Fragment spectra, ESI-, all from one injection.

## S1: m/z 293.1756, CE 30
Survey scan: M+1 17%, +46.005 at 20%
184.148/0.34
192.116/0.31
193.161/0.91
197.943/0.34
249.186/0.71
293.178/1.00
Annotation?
Unknown. RT = 17.0 min

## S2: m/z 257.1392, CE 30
57.035/0.50 = C3H5O-
59.014/0.32 = C2H3O2-
87.009/0.36 = C3H3O3-
153.092/0.40 = C9H13O2-
257.140/1.00 = C13H21O5- precursor
Annotation?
The ion is C13H21O5-. RT = 17.0 min

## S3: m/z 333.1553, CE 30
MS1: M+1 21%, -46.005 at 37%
57.035/0.31 = C3H5O-
59.014/1.00 = C2H3O2-
87.009/0.65 = C3H3O3-
113.061/0.26 = C6H9O2-
333.156/0.44 = C15H25O8- precursor
Identity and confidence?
The ion is C15H25O8-. RT = 17.0 min

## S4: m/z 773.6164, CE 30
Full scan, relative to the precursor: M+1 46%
84.088/0.02
85.958/0.05
116.904/0.02
129.145/0.02
140.012/0.72 = C2H7NO4P-
295.264/0.02
296.262/0.03
393.106/0.02
465.561/0.02
537.938/0.02
773.617/1.00 = C43H86N2O7P- precursor
Best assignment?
Likely formula C43H87N2O7P ([M-H]-, ion C43H86N2O7P-). Likely class: Organic phosphoric acids and derivatives. RT = 17.0 min

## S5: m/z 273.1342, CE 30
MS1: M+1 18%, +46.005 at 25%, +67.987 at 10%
57.035/0.25 = C3H5O-
58.021/0.20
59.014/0.59 = C2H3O2-
84.021/0.24
87.009/0.54 = C3H3O3-
99.046/0.27 = C5H7O2-
106.984/0.21
113.061/0.20 = C6H9O2-
134.102/0.23
204.020/0.24
213.077/0.84 = C10H13O5-
273.135/1.00 = C13H21O6- precursor
Which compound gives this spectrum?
The ion is C13H21O6-. RT = 17.1 min

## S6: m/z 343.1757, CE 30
53.003/0.24 = C3HO-
57.035/0.29 = C3H5O-
59.014/1.00 = C2H3O2-
87.009/0.32 = C3H3O3-
196.035/0.30
What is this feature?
The ion is C17H27O7-. RT = 17.0 min

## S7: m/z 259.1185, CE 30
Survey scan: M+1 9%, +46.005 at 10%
57.035/0.17 = C3H5O-
59.014/0.41 = C2H3O2-
87.009/0.80 = C3H3O3-
95.049/0.13 = C6H7O-
105.138/0.11
107.867/0.12
119.899/0.13
143.072/0.15 = C7H11O3-
181.948/0.15
259.120/1.00 = C12H19O6- precursor
Best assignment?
The ion is C12H19O6-. RT = 17.0 min

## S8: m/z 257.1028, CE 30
57.035/0.53 = C3H5O-
73.030/0.38 = C3H5O2-
87.009/0.68 = C3H3O3-
153.092/0.51 = C9H13O2-
181.855/0.42
213.114/0.41
257.103/1.00 = C12H17O6- precursor
Which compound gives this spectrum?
The ion is C12H17O6-. RT = 17.0 min

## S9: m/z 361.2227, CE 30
59.014/1.00 = C2H3O2-
73.029/0.23 = C3H5O2-
99.045/0.27 = C5H7O2-
113.061/0.21 = C6H9O2-
180.890/0.22
275.273/0.19
What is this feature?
The ion is C18H33O7-. RT = 17.0 min

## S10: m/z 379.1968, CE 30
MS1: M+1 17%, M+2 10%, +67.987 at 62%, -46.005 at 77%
57.035/0.88 = C3H5O-
59.014/1.00 = C2H3O2-
73.030/0.62 = C3H5O2-
85.891/0.60
97.066/0.89 = C6H9O-
114.872/0.67
121.030/0.62 = C7H5O2-
297.243/0.63
Which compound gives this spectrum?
Best ion formula, uncertain: C17H31O9-. RT = 17.0 min

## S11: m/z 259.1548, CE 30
52.905/0.18
59.014/0.78 = C2H3O2-
87.008/1.00 = C3H3O3-
99.045/0.33 = C5H7O2-
111.081/0.26 = C7H11O-
143.071/0.35 = C7H11O3-
177.955/0.18
241.108/0.21
259.156/0.62 = C13H23O5- precursor
Which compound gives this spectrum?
The ion is C13H23O5-. RT = 17.0 min

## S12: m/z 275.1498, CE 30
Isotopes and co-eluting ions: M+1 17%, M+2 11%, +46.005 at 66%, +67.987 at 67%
59.014/1.00 = C2H3O2-
71.950/0.36
87.009/0.49 = C3H3O3-
275.151/0.85 = C13H23O6- precursor
Best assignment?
The ion is C13H23O6-. RT = 17.0 min

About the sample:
Source: Caenorhabditis elegans
Instrument: Thermo Orbitrap ID-X Tribrid
Preparation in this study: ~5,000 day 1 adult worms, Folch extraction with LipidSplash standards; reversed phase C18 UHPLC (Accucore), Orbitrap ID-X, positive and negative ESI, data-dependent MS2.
Time: day 1 adult
Medium: NGM plates with OP50, 51 mM NaCl
Genotype: osm-8(dr170) mutant
Material: whole worms (day 1 adults)
Method: negative mode lipidomics, C18
Data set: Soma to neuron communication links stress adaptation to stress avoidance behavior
